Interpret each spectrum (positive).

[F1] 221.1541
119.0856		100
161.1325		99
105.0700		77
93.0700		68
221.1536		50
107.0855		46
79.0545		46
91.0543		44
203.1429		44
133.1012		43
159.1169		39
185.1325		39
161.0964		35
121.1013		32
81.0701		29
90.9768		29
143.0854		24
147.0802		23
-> Ion formula C14H21O2+; adduct and structure open. (p = 1.00). Elutes at 3.9 min.
Fragment ions: 79.0545 C6H7+; 81.0701 C6H9+; 91.0543 C7H7+; 93.0700 C7H9+; 105.0700 C8H9+; 107.0855 C8H11+; 119.0856 C9H11+; 121.1013 C9H13+; 133.1012 C10H13+ (C4H8O2 lost); 143.0854 C11H11+ (C3H10O2 lost); 147.0802 C10H11O+ (C4H10O lost); 159.1169 C12H15+ (C2H6O2 lost); 161.0964 C11H13O+ (C3H8O lost); 161.1325 C12H17+ (C2H4O2 lost); 185.1325 C14H17+ (2 H2O lost); 203.1429 C14H19O+ (H2O lost); 221.1536 precursor

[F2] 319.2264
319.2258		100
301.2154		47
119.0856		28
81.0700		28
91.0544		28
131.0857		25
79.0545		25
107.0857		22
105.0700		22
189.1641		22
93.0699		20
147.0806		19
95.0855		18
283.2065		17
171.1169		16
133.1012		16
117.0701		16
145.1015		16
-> Ion formula C20H31O3+; adduct and structure open. (p = 1.00). Elutes at 3.9 min.
Fragment ions: 79.0545 C6H7+; 81.0700 C6H9+; 91.0544 C7H7+; 93.0699 C7H9+; 95.0855 C7H11+; 105.0700 C8H9+; 107.0857 C8H11+; 117.0701 C9H9+; 119.0856 C9H11+; 131.0857 C10H11+; 133.1012 C10H13+; 145.1015 C11H13+; 147.0806 C10H11O+; 171.1169 C13H15+; 189.1641 C14H21+; 283.2065 C20H27O+ (2 H2O lost); 301.2154 C20H29O2+ (H2O lost); 319.2258 precursor

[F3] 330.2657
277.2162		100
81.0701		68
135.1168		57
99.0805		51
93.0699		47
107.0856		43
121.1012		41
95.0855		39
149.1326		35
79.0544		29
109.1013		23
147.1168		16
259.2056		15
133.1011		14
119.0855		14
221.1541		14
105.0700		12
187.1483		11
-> Likely formula C18H32O4 ([M+NH4]+, ion C18H36NO4+). Likely class: Fatty Acyls. (p = 0.91). Elutes at 3.9 min.
Fragment ions: 79.0544 C6H7+; 81.0701 C6H9+; 93.0699 C7H9+; 95.0855 C7H11+; 99.0805 C6H11O+; 105.0700 C8H9+; 107.0856 C8H11+; 109.1013 C8H13+; 119.0855 C9H11+; 121.1012 C9H13+; 133.1011 C10H13+; 135.1168 C10H15+; 147.1168 C11H15+; 149.1326 C11H17+; 259.2056 C18H27O+ (H9NO3 lost); 277.2162 C18H29O2+ (2 H2O + NH3 lost)

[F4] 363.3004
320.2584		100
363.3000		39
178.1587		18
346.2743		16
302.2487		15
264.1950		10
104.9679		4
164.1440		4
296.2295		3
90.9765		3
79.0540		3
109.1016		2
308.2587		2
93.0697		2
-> Ion formula probably C22H39N2O2+. (p = 0.81). Elutes at 3.9 min.
Fragment ions: 178.1587 C12H20N+; 264.1950 C16H26NO2+ (C6H13N lost); 302.2487 C20H32NO+ (C2H7NO lost); 320.2584 C20H34NO2+ (C2H5N lost); 346.2743 C22H36NO2+ (NH3 lost); 363.3000 precursor

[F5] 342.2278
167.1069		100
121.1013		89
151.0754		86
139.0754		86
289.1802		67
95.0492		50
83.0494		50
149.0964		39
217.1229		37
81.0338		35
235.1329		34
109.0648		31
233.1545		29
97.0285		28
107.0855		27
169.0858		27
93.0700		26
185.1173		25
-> Ion formula C18H32NO5+; adduct and structure open. (p = 0.99). Elutes at 3.9 min.
Fragment ions: 81.0338 C5H5O+; 83.0494 C5H7O+; 93.0700 C7H9+; 95.0492 C6H7O+; 97.0285 C5H5O2+; 107.0855 C8H11+; 109.0648 C7H9O+; 121.1013 C9H13+; 139.0754 C8H11O2+; 149.0964 C10H13O+; 151.0754 C9H11O2+; 167.1069 C10H15O2+; 169.0858 C9H13O3+; 185.1173 C10H17O3+; 233.1545 C15H21O2+; 289.1802 C18H25O3+ (2 H2O + NH3 lost)

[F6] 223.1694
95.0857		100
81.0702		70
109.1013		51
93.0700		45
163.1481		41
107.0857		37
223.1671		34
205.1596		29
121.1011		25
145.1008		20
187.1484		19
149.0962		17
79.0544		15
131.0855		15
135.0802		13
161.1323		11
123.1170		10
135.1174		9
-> Ion formula C14H23O2+; adduct and structure open. (p = 1.00). Elutes at 4.0 min.
Fragment ions: 79.0544 C6H7+; 81.0702 C6H9+; 93.0700 C7H9+; 95.0857 C7H11+; 107.0857 C8H11+; 109.1013 C8H13+; 121.1011 C9H13+; 123.1170 C9H15+; 135.0802 C9H11O+ (C5H12O lost); 135.1174 C10H15+ (C4H8O2 lost); 145.1008 C11H13+ (C3H10O2 lost); 149.0962 C10H13O+ (C4H10O lost); 161.1323 C12H17+ (C2H6O2 lost); 163.1481 C12H19+ (C2H4O2 lost); 187.1484 C14H19+ (2 H2O lost); 205.1596 C14H21O+ (H2O lost); 223.1671 precursor

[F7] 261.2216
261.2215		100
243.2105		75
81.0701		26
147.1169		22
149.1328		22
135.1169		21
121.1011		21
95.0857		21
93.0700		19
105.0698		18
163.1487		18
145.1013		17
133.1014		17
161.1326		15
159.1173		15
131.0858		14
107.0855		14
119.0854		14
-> Ion formula C18H29O+; adduct and structure open. (p = 1.00). Elutes at 4.0 min.
Fragment ions: 81.0701 C6H9+; 93.0700 C7H9+; 95.0857 C7H11+; 105.0698 C8H9+; 107.0855 C8H11+; 119.0854 C9H11+; 121.1011 C9H13+; 131.0858 C10H11+; 133.1014 C10H13+; 135.1169 C10H15+; 145.1013 C11H13+; 147.1169 C11H15+; 149.1328 C11H17+; 159.1173 C12H15+; 161.1326 C12H17+; 163.1487 C12H19+ (C6H10O lost); 243.2105 C18H27+ (H2O lost); 261.2215 precursor

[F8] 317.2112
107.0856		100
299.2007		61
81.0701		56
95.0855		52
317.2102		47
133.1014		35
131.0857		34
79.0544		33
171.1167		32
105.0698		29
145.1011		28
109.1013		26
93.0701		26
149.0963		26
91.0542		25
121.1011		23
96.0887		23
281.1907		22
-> Ion formula C20H29O3+; adduct and structure open. (p = 1.00). Elutes at 4.0 min.
Candidates for C20H28O3 [M+H]+, with the chance of each: CC=CC1CC2OC2C1C=CCC=CCC=CCCCC(=O)O (7%); CCC=CCC=CC=CC=CC1OC(=O)CCCC=CCC1O (3%); other (90%)
Fragment ions: 79.0544 C6H7+; 81.0701 C6H9+; 91.0542 C7H7+; 93.0701 C7H9+; 95.0855 C7H11+; 105.0698 C8H9+; 107.0856 C8H11+; 109.1013 C8H13+; 121.1011 C9H13+; 131.0857 C10H11+; 133.1014 C10H13+; 145.1011 C11H13+; 149.0963 C10H13O+; 171.1167 C13H15+; 281.1907 C20H25O+ (2 H2O lost); 299.2007 C20H27O2+ (H2O lost); 317.2102 precursor

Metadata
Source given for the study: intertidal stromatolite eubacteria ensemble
MS platform: Q Exactive
Preparation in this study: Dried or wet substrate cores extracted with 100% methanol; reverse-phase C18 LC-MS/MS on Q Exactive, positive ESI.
This injection: method: C18 reverse phase, positive ESI, Q Exactive; material: stromatolite substrate core; setting: Middle of pool; core depth: bottom; time: day 2; extract: methanol (100%)
Study: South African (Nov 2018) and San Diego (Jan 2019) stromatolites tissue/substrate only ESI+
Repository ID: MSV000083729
